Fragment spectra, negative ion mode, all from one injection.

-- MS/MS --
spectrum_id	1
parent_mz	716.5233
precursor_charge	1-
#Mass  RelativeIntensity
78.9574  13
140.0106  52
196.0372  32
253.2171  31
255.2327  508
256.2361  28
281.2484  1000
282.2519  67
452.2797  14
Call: Level 3: PE 16:0_18:1 | C39H76NO8P | [M-H]-. Retention 564 s. CE 30.
Fragment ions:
  281.2484 C18H33O2-
  255.2327 C16H31O2-

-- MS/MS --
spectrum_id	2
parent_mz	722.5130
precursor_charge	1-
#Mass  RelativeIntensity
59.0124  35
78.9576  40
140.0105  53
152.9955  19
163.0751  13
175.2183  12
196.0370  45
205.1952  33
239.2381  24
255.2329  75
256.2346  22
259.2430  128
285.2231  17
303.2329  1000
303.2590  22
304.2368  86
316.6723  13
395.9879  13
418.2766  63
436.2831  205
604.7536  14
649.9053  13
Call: C41H73NO7P-; most likely C41H74NO7P as [M-H]-. No structure assigned. Likely class: Glycerophospholipids. Retention 578 s. CE 30.
Fragment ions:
  436.2831 C21H43NO6P-
  303.2329 C20H31O2-
  259.2430 C19H31-
  255.2329 C16H31O2-
  196.0370 C5H11NO5P-

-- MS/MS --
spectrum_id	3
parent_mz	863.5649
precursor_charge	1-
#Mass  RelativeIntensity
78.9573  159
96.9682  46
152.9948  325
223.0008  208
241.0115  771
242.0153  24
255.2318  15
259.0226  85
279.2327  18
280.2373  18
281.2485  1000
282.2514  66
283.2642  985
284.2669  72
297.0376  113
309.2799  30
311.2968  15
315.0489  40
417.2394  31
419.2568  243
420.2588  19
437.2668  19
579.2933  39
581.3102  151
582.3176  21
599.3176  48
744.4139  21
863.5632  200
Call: phosphatidylinositol; PI 18:0_18:1; C45H85O13P; [M-H]-. Retention 574 s. CE 30.
Fragment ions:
  863.5632 C45H84O13P- precursor
  599.3176 C27H52O12P-
  581.3102 C27H50O11P-
  419.2568 C21H40O6P-
  297.0376 C9H14O9P-
  283.2642 C18H35O2-
  281.2485 C18H33O2-
  259.0226 C6H12O9P-
  241.0115 C6H10O8P-
  223.0008 C6H8O7P-
  152.9948 C3H6O5P-

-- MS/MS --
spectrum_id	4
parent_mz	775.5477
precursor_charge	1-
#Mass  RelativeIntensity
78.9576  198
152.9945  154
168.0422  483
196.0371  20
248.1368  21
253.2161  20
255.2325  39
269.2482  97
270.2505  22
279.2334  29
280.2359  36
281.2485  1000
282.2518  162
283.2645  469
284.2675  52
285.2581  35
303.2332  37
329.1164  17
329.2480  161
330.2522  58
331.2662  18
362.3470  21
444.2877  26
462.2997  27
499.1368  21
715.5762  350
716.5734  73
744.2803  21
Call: Lipid: PG 18:0_18:1 (C42H81O10P, [M-H]-). Chain lengths come from the fragments; sn-positions and double-bond positions are open. Retention 564 s. CE 30.
Fragment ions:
  329.2480 C22H33O2-
  283.2645 C18H35O2-
  281.2485 C18H33O2-
  269.2482 C17H33O2-
  168.0422 C8H8O4-•

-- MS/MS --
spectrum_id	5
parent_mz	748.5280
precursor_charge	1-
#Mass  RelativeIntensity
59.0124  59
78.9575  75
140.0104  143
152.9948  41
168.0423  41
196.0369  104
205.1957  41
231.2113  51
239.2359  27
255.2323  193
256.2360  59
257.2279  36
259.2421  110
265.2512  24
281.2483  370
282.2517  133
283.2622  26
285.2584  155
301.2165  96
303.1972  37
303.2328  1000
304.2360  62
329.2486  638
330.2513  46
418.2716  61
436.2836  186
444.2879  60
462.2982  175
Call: [M-H]- of C43H76NO7P. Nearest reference: PE O-38:6; the fit is partial. (ether phosphatidylethanolamine). Retention 565 s. CE 30.
Fragment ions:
  462.2982 C23H45NO6P-
  329.2486 C22H33O2-
  303.2328 C20H31O2-
  285.2584 C21H33-
  259.2421 C19H31-
  257.2279 C19H29-
  231.2113 C17H27-
  196.0369 C5H11NO5P-
  140.0104 C6H4O4-•

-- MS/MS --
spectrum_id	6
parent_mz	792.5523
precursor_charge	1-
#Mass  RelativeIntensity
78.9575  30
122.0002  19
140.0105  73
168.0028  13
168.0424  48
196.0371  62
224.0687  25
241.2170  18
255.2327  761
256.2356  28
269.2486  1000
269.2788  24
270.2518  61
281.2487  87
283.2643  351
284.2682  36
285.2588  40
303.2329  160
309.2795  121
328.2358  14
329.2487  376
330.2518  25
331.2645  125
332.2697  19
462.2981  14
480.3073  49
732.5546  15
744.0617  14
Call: Lipid: PE 40:5 (C45H80NO8P, [M-H]-). Sum composition; the individual chains are not resolved. Retention 564 s. CE 30.
Fragment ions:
  480.3073 C23H47NO7P-
  331.2645 C22H35O2-
  329.2487 C22H33O2-
  309.2795 C20H37O2-
  303.2329 C20H31O2-
  285.2588 C21H33-
  283.2643 C18H35O2-
  281.2487 C18H33O2-
  269.2486 C17H33O2-
  255.2327 C16H31O2-
  196.0371 C5H11NO5P-
  168.0424 C4H11NO4P-

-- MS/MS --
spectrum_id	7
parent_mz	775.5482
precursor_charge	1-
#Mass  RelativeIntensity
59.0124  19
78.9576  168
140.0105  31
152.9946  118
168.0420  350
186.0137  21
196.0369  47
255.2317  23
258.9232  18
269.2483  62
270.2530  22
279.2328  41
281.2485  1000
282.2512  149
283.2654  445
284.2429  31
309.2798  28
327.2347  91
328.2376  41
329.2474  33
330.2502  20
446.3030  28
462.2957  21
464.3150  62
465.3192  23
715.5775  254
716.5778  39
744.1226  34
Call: phosphatidylglycerol (or its isomer BMP); PG 18:0_18:1; C42H81O10P; [M-H]-. Retention 577 s. CE 30.
Fragment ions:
  281.2485 C18H33O2-
  279.2328 C18H31O2-
  269.2483 C17H33O2-
  168.0420 C8H8O4-•

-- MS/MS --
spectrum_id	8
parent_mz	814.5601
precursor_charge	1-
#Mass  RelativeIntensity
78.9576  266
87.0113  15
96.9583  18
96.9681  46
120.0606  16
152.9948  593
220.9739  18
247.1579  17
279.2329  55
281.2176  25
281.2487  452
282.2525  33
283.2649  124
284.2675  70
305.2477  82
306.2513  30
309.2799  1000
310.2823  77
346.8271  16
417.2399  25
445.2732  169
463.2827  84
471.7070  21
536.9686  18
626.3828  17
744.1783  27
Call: C44H81NO10P-; most likely C44H82NO10P as [M-H]-. No structure assigned. Likely class: Glycerophospholipids. Retention 582 s. CE 30.
Fragment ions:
  463.2827 C23H44O7P-
  309.2799 C20H37O2-
  305.2477 C20H33O2-
  283.2649 C18H35O2-
  281.2487 C18H33O2-
  279.2329 C18H31O2-
  152.9948 C3H6O5P-

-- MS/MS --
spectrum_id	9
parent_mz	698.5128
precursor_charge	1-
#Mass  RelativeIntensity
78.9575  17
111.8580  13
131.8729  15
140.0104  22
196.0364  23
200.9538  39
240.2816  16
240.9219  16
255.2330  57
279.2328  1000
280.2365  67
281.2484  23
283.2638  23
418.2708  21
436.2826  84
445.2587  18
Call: The ion is C39H73NO7P-. Likely class: Glycerophospholipids. Retention 559 s. CE 30.
Fragment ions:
  436.2826 C21H43NO6P-
  279.2328 C18H31O2-
  255.2330 C16H31O2-

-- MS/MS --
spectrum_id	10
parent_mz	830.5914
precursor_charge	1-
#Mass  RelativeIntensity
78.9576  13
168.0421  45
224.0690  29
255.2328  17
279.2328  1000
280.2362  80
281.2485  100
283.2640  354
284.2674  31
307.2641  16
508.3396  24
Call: C45H85NO10P-; most likely C44H84NO8P as [M+HCOO]-. No structure assigned. Retention 568 s. CE 30.
Fragment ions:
  283.2640 C18H35O2-
  281.2485 C18H33O2-
  279.2328 C18H31O2-
  168.0421 C4H11NO4P-

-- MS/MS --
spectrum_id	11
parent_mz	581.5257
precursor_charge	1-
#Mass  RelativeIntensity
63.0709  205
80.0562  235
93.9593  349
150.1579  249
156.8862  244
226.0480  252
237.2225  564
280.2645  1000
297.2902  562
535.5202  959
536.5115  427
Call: The ion is C35H69N2O4-. Likely class: Fatty Acyls. Retention 570 s. CE 30.
Fragment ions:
  535.5202 C34H67N2O2- (CH2O2 lost)
  297.2902 C18H37N2O-
  280.2645 C18H34NO-
  237.2225 C16H29O-

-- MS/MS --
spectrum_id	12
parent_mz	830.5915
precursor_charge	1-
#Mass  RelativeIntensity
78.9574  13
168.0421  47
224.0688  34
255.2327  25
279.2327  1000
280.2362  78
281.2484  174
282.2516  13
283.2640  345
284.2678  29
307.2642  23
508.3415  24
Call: C45H85NO10P-; most likely C44H84NO8P as [M+HCOO]-. No structure assigned. Retention 580 s. CE 30.
Fragment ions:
  283.2640 C18H35O2-
  281.2484 C18H33O2-
  279.2327 C18H31O2-
  168.0421 C4H11NO4P-

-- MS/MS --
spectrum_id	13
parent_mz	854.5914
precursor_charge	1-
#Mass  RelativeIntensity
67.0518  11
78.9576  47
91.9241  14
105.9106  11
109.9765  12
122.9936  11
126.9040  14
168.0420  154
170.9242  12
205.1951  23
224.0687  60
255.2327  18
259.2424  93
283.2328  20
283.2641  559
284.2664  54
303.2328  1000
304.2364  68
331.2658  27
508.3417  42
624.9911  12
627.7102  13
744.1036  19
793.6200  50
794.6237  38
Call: Lipid PC 38:4 (C46H84NO8P, [M+HCOO]-); chains and positions are not fixed. Retention 582 s. CE 30.
Fragment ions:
  508.3417 C25H51NO7P-
  303.2328 C20H31O2-
  283.2641 C18H35O2-
  259.2424 C19H31-
  224.0687 C7H15NO5P-
  168.0420 C4H11NO4P-

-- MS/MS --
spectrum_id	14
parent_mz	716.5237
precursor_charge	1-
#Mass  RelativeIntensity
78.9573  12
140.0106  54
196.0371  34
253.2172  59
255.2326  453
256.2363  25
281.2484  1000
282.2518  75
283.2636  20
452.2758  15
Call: Lipid: PE 16:0_18:1 (C39H76NO8P, [M-H]-). Retention 587 s. CE 30.
Fragment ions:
  281.2484 C18H33O2-
  255.2326 C16H31O2-
  253.2172 C16H29O2-

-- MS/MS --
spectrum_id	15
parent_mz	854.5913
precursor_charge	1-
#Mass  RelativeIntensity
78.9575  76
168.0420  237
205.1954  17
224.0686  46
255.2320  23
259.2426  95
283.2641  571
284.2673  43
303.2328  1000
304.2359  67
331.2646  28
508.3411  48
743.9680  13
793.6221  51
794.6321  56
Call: Lipid PC 38:4 (C46H84NO8P, [M+HCOO]-); chains and positions are not fixed. Retention 569 s. CE 30.
Fragment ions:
  508.3411 C25H51NO7P-
  303.2328 C20H31O2-
  283.2641 C18H35O2-
  259.2426 C19H31-
  224.0686 C7H15NO5P-
  168.0420 C4H11NO4P-

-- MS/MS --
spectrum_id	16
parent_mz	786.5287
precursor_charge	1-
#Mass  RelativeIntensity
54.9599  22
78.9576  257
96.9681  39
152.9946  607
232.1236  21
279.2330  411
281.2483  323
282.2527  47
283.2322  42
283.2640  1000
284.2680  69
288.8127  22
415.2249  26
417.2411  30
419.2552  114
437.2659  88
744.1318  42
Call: The ion is C42H77NO10P-. Likely class: Glycerophospholipids. Retention 560 s. CE 30.
Fragment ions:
  437.2659 C21H42O7P-
  419.2552 C21H40O6P-
  283.2640 C18H35O2-
  281.2483 C18H33O2-
  279.2330 C18H31O2-

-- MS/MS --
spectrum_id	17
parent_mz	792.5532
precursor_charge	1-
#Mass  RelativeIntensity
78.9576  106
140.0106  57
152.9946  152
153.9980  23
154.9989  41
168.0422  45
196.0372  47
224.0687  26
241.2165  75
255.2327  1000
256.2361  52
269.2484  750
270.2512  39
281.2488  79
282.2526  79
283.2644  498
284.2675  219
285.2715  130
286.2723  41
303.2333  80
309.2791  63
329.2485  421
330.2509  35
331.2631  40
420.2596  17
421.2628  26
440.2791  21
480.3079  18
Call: C45H79NO8P-; most likely C45H80NO8P as [M-H]-. No structure assigned. Likely class: Glycerophospholipids. Retention 588 s. CE 30.
Fragment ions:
  331.2631 C22H35O2-
  329.2485 C22H33O2-
  309.2791 C20H37O2-
  303.2333 C20H31O2-
  283.2644 C18H35O2-
  281.2488 C18H33O2-
  269.2484 C17H33O2-
  255.2327 C16H31O2-
  241.2165 C15H29O2-
  196.0372 C5H11NO5P-
  168.0422 C4H11NO4P-

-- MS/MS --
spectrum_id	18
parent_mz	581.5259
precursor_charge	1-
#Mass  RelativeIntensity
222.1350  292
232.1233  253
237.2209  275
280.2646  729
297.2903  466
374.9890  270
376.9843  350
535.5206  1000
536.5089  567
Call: The ion is C35H69N2O4-. Likely class: Fatty Acyls. Retention 583 s. CE 30.
Fragment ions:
  535.5206 C34H67N2O2- (CH2O2 lost)
  297.2903 C18H37N2O-
  280.2646 C18H34NO-

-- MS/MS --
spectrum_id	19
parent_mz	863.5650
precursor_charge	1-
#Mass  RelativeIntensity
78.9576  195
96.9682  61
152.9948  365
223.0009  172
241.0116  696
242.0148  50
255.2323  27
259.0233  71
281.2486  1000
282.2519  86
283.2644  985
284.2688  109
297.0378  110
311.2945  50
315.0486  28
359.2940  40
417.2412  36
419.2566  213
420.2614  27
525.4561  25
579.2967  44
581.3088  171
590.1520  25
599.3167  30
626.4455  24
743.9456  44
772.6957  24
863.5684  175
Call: Head-group and chain ions give phosphatidylinositol: PI 18:0_18:1, C45H85O13P, [M-H]-. Double-bond positions are not determined. Retention 560 s. CE 30.
Fragment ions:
  863.5684 C45H84O13P- precursor
  581.3088 C27H50O11P-
  419.2566 C21H40O6P-
  359.2940 C24H39O2-
  311.2945 C20H39O2-
  297.0378 C9H14O9P-
  283.2644 C18H35O2-
  281.2486 C18H33O2-
  259.0233 C6H12O9P-
  241.0116 C6H10O8P-
  223.0009 C6H8O7P-
  152.9948 C3H6O5P-

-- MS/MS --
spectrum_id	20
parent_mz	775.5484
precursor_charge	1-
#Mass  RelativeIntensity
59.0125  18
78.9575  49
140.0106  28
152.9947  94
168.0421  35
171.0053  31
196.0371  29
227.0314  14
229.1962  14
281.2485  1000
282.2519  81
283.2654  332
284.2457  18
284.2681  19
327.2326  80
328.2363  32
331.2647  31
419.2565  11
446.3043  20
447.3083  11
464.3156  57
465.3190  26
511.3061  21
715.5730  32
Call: Level 3: PG 18:0_18:1 | C42H81O10P | [M-H]-. Retention 590 s. CE 30.
Fragment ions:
  327.2326 C22H31O2-
  281.2485 C18H33O2-
  152.9947 C3H6O5P-

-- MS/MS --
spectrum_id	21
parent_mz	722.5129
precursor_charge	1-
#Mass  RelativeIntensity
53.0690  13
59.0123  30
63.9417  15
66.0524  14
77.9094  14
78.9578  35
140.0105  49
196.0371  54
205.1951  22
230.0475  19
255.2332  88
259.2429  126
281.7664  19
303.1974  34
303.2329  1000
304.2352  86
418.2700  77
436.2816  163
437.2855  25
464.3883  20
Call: C41H73NO7P-; most likely C41H74NO7P as [M-H]-. No structure assigned. Likely class: Glycerophospholipids. Retention 590 s. CE 30.
Fragment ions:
  436.2816 C21H43NO6P-
  303.2329 C20H31O2-
  259.2429 C19H31-
  255.2332 C16H31O2-
  196.0371 C5H11NO5P-

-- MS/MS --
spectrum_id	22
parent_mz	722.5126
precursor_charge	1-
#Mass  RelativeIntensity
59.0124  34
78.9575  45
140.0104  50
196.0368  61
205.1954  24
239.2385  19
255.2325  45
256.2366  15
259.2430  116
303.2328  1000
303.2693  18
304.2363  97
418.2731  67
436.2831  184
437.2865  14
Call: C41H73NO7P-; most likely C41H74NO7P as [M-H]-. No structure assigned. Likely class: Glycerophospholipids. Retention 565 s. CE 30.
Fragment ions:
  436.2831 C21H43NO6P-
  418.2731 C21H41NO5P-
  303.2328 C20H31O2-
  259.2430 C19H31-
  255.2325 C16H31O2-
  196.0368 C5H11NO5P-

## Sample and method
Source: Homo sapiens
Acquired on: Thermo LTQ XL
Study design: Lipidomic profiling of lung tissue from non-small cell lung cancer patients (adenocarcinoma and squamous cell carcinoma) to find discriminant lipids. Tumor tissue was compared with paired adjacent and distant normal tissue, with discovery and validation sets.
Preparation in this study: Tissue homogenized in 80% methanol, then dichloromethane/methanol (3:1) for lipids; dried extract. UPLC on C18 (50 x 2.1 mm, 1.7 um) with HRMS on Thermo LTQ XL, positive and negative modes.
Material: lung tissue
Method: reversed phase C18 UPLC, LTQ XL
Run details: chromatography: Reversed phase; ACQUITY UPLC BEH C18 (50 x 2.1mm,1.7um)
Study: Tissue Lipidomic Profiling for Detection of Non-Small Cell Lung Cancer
